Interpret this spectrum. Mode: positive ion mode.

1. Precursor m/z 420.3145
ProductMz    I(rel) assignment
  79.0548        50   C6H7+
  81.0705        55   C6H9+
  93.0699        84   C7H9+
  95.0161       170 C2H7O2S+
  95.0856       115  C7H11+
 121.1014        83  C9H13+
 126.9547        43
 133.1019        49 C10H13+
 149.1332        49 C11H17+
 321.2256       299 C20H33OS+ loss of C2H13NO3
 325.0775        46
 339.2355       999 C20H35O2S+ loss of C2H11NO2
 357.2458       844 C20H37O3S+ loss of C2H9NO
Call: Best ion formula, uncertain: C22H46NO4S+. Retention 8.8 min.

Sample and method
Mass spectrometer: Q Exactive
Sample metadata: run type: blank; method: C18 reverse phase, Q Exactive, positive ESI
Study: Lab ETNP 2017 and 2018
Tags: DOM, marine metabolomes
Accession: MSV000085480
